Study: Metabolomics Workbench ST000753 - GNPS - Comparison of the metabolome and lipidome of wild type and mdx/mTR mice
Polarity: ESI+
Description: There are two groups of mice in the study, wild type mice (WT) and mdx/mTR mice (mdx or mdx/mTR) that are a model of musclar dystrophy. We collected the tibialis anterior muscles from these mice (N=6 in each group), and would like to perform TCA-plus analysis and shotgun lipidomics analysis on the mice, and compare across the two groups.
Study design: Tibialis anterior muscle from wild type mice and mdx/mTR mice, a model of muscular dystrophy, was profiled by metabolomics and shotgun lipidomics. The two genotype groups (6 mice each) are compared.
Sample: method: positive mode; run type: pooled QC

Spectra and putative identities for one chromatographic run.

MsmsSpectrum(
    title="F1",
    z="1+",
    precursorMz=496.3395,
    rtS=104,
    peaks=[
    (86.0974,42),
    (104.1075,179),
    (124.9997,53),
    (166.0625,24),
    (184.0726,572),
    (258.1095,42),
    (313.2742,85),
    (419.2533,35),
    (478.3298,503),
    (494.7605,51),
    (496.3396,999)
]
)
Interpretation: Fragments: 478.3298 C24H49NO6P+, 184.0726 C5H15NO4P+, 104.1075 C5H14NO+. [M+H]+ of LPC 16:0, C24H50NO7P (rule-based lipid annotation). The spectrum gives chain length, not branching or attachment site.

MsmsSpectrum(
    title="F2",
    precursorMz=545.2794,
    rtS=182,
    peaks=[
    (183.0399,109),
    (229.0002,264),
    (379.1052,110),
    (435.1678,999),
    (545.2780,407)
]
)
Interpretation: Not annotated.

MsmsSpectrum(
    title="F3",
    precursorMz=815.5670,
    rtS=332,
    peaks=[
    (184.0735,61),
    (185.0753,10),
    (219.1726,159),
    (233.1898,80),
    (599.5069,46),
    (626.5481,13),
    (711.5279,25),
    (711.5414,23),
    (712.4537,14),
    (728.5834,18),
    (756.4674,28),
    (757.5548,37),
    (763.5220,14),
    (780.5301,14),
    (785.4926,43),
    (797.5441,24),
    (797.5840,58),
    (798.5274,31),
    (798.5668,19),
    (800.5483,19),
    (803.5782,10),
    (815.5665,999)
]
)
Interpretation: Not annotated.

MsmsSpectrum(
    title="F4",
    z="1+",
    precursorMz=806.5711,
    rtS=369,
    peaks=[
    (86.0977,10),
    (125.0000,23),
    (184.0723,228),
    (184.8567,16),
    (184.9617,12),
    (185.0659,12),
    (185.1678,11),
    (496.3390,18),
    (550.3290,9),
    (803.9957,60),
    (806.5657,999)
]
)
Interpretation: Fragments: 184.0723 C5H15NO4P+, 125.0000 C2H6O4P+. Fragments are those of a phosphatidylcholine. Mass fits PC 38:6, C46H80NO8P, as [M+H]+.

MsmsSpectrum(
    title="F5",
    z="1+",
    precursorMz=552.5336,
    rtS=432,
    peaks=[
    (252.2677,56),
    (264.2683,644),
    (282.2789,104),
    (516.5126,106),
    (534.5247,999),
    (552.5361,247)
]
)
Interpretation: Main product ions: 534.5247 C35H68NO2+, 264.2683 C18H34N+. [M+H]+ of Cer 18:1;O2/17:0, C35H69NO3 (rule-based lipid annotation). Double-bond positions are not determined.

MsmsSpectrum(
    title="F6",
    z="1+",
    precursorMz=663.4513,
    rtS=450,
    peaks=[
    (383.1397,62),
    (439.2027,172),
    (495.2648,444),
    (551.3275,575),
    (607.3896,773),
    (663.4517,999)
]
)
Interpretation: Assigned ions: 607.3896 C38H56O4P+, 551.3275 C34H48O4P+, 495.2648 C30H40O4P+, 439.2027 C26H32O4P+. [M+H]+, C42H63O4P, CC(C)(C)c1ccc(OP(=O)(Oc2ccc(C(C)(C)C)cc2C(C)(C)C)Oc2ccc(C(C)(C)C)cc2C(C)(C)C)c(C(C)(C)C)c1, Tris(2,4-di-tert-butylphenyl)phosphate [level 2]

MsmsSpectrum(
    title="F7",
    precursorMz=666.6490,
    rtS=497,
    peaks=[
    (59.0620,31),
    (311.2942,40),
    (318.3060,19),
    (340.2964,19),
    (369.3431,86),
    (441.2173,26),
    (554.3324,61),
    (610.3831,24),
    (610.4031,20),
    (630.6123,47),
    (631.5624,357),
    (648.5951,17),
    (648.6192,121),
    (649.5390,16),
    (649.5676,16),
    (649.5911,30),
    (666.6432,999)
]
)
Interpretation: Unassigned.

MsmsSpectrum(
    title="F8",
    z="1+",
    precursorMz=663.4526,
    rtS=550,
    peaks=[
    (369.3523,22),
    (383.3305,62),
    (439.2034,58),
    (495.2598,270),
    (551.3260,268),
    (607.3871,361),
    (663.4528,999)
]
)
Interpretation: Peaks explained: 607.3871 C38H56O4P+, 551.3260 C34H48O4P+, 439.2034 C26H32O4P+. [M+H]+ of Tris(2,4-di-tert-butylphenyl)phosphate (C42H63O4P); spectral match. CC(C)(C)c1ccc(OP(=O)(Oc2ccc(C(C)(C)C)cc2C(C)(C)C)Oc2ccc(C(C)(C)C)cc2C(C)(C)C)c(C(C)(C)C)c1
